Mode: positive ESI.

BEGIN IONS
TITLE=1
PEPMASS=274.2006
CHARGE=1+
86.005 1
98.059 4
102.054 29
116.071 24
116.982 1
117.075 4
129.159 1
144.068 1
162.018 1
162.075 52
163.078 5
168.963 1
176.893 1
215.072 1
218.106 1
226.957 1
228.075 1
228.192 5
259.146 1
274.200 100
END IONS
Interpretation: Likely formula C14H27NO4 ([M+H]+, ion C14H28NO4+). Class: Carboxylic acids and derivatives. Confidence 0.97. Retention 2.7 min.
Peak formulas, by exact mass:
- m/z 98.059 C5H8NO+
- m/z 102.054 C4H8NO2+
- m/z 116.071 C5H10NO2+
- m/z 162.075 C6H12NO4+
- m/z 274.200 C14H28NO4+ (precursor)

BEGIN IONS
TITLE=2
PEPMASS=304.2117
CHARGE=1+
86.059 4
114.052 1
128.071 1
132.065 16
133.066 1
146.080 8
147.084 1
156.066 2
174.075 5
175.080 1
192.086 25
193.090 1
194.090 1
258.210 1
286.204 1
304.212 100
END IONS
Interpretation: Likely formula C15H29NO5 ([M+H]+, ion C15H30NO5+). Class: Carboxylic acids and derivatives. Confidence 1.00. Retention 2.7 min.
Peak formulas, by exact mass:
- m/z 86.059 C4H8NO+
- m/z 132.065 C5H10NO3+
- m/z 146.080 C6H12NO3+
- m/z 156.066 C7H10NO3+
- m/z 174.075 C7H12NO4+
- m/z 192.086 C7H14NO5+
- m/z 304.212 C15H30NO5+ (precursor)

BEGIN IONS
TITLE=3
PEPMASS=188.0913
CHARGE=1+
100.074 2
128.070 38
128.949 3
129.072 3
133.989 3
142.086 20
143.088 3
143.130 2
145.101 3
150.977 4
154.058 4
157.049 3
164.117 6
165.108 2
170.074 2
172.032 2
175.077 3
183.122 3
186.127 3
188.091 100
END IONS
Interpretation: Likely formula C8H13NO4 ([M+H]+, ion C8H14NO4+). Class: Carboxylic acids and derivatives. Confidence 0.99. Retention 2.8 min.
Peak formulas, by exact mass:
- m/z 100.074 C5H10NO+ loss of C3H4O3
- m/z 128.070 C6H10NO2+ loss of C2H4O2
- m/z 142.086 C7H12NO2+ loss of CH2O2
- m/z 157.049 C7H9O4+ loss of CH5N
- m/z 188.091 C8H14NO4+ (precursor)

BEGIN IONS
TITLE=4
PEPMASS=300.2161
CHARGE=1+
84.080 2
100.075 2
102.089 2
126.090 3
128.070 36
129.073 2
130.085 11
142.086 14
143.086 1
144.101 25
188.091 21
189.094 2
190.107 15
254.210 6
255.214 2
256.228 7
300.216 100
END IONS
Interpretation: Ion formula C16H30NO4+; adduct and structure open. Class: Carboxylic acids and derivatives. Confidence 0.99. Retention 2.8 min.
Peak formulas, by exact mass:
- m/z 84.080 C5H10N+
- m/z 100.075 C5H10NO+
- m/z 126.090 C7H12NO+
- m/z 128.070 C6H10NO2+
- m/z 130.085 C6H12NO2+
- m/z 142.086 C7H12NO2+
- m/z 144.101 C7H14NO2+
- m/z 188.091 C8H14NO4+
- m/z 190.107 C8H16NO4+
- m/z 254.210 C15H28NO2+ loss of CH2O2
- m/z 256.228 C15H30NO2+ loss of CO2
- m/z 300.216 C16H30NO4+ (precursor)

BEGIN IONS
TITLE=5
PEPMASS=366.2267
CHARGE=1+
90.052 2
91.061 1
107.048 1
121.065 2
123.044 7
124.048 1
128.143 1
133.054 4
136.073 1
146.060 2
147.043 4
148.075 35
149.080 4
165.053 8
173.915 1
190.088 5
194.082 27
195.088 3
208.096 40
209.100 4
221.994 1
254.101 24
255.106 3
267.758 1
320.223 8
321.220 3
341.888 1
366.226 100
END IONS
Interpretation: Likely formula C20H31NO5 ([M+H]+, ion C20H32NO5+). Class: Carboxylic acids and derivatives. Confidence 0.96. Retention 2.8 min.
Peak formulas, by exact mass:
- m/z 121.065 C8H9O+
- m/z 123.044 C7H7O2+
- m/z 146.060 C9H8NO+
- m/z 147.043 C9H7O2+
- m/z 148.075 C9H10NO+
- m/z 165.053 C9H9O3+
- m/z 194.082 C10H12NO3+
- m/z 208.096 C11H14NO3+
- m/z 254.101 C12H16NO5+
- m/z 320.223 C19H30NO3+ loss of CH2O2
- m/z 366.226 C20H32NO5+ (precursor)

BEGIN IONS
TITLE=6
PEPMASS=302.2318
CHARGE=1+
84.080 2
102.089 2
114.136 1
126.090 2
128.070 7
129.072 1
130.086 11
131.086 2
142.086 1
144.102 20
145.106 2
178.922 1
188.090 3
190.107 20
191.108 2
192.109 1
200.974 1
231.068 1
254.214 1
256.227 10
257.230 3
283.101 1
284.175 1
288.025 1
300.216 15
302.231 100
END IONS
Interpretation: Ion formula C16H32NO4+; adduct and structure open. Class: Carboxylic acids and derivatives. Confidence 0.97. Retention 2.9 min.
Peak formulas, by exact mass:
- m/z 84.080 C5H10N+
- m/z 126.090 C7H12NO+
- m/z 128.070 C6H10NO2+
- m/z 130.086 C6H12NO2+
- m/z 131.086 C10H11+
- m/z 142.086 C7H12NO2+
- m/z 144.102 C7H14NO2+
- m/z 188.090 C8H14NO4+
- m/z 190.107 C8H16NO4+
- m/z 256.227 C15H30NO2+ loss of CH2O2
- m/z 302.231 C16H32NO4+ (precursor)

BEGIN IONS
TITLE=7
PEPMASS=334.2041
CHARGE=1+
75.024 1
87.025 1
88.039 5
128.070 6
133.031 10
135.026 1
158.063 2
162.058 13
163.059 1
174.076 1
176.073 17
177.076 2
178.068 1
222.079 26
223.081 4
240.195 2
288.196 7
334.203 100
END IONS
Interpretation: Likely formula C16H31NO4S ([M+H]+, ion C16H32NO4S+). Class: Carboxylic acids and derivatives. Confidence 0.99. Retention 2.9 min.
Peak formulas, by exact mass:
- m/z 88.039 C3H6NO2+
- m/z 128.070 C6H10NO2+
- m/z 133.031 C5H9O2S+
- m/z 135.026 C8H7S+
- m/z 158.063 C7H12NOS+
- m/z 162.058 C6H12NO2S+
- m/z 176.073 C7H14NO2S+
- m/z 222.079 C8H16NO4S+
- m/z 240.195 C14H26NO2+ loss of C2H6O2S
- m/z 334.203 C16H32NO4S+ (precursor)

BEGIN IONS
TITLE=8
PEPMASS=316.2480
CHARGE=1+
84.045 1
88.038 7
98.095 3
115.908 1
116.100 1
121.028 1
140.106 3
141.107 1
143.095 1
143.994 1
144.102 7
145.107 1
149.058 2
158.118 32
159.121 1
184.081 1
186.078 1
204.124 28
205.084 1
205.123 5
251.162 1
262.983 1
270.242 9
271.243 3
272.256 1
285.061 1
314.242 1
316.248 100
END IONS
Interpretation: Ion formula C17H34NO4+; adduct and structure open. Class: Carboxylic acids and derivatives. Confidence 1.00. Retention 3.0 min.
Peak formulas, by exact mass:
- m/z 88.038 C3H6NO2+
- m/z 98.095 C6H12N+
- m/z 140.106 C8H14NO+
- m/z 144.102 C7H14NO2+
- m/z 158.118 C8H16NO2+
- m/z 204.124 C9H18NO4+
- m/z 270.242 C16H32NO2+ loss of CH2O2

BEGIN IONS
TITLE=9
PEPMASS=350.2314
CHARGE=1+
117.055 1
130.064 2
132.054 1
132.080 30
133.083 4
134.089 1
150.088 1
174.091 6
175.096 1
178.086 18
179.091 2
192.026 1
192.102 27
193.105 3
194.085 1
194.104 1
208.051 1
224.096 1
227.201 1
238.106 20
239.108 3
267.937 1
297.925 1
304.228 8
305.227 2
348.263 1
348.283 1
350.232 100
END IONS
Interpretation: Likely formula C20H31NO4 ([M+H]+, ion C20H32NO4+). Class: Carboxylic acids and derivatives. Confidence 0.97. Retention 3.1 min.
Peak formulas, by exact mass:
- m/z 117.055 C5H9O3+
- m/z 130.064 C9H8N+
- m/z 132.080 C9H10N+
- m/z 174.091 C11H12NO+
- m/z 178.086 C10H12NO2+
- m/z 192.102 C11H14NO2+
- m/z 238.106 C12H16NO4+
- m/z 304.228 C19H30NO2+ loss of CH2O2
- m/z 350.232 C20H32NO4+ (precursor)
Possible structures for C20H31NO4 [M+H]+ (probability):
- CCCCC(CC)COC(=O)CCNC(Cc1ccccc1)C(=O)O (in silico) (16%)
- not listed (84%)

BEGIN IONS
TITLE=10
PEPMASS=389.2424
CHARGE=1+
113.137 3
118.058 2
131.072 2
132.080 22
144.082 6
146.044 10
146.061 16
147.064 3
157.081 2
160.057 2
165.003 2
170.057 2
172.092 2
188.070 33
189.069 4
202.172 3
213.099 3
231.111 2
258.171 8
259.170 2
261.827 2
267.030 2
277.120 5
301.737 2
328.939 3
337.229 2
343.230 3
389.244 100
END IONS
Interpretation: Likely formula C22H32N2O4 ([M+H]+, ion C22H33N2O4+). Class: Carboxylic acids and derivatives. Confidence 0.92. Retention 3.1 min.
Peak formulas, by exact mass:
- m/z 132.080 C9H10N+
- m/z 146.044 C5H8NO4+
- m/z 146.061 C9H8NO+
- m/z 188.070 C11H10NO2+
- m/z 189.069 C15H9+
- m/z 231.111 C13H15N2O2+
- m/z 258.171 C13H24NO4+
- m/z 259.170 C17H23O2+
- m/z 277.120 C14H17N2O4+
- m/z 389.244 C22H33N2O4+ (precursor)
Possible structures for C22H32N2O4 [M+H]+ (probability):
- CCCCCCCCOC(=O)CCNC(Cc1c[nH]c2ccccc12)C(=O)O (in silico) (9%)
- CCCCC(CC)COC(=O)CCNC(Cc1c[nH]c2ccccc12)C(=O)O (in silico) (8%)
- not listed (83%)

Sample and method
Species: Mus musculus
Acquired on: maXis
Preparation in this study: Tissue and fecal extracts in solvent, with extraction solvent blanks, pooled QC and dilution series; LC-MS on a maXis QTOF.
Data set: CalTech murine model autism study
Keywords: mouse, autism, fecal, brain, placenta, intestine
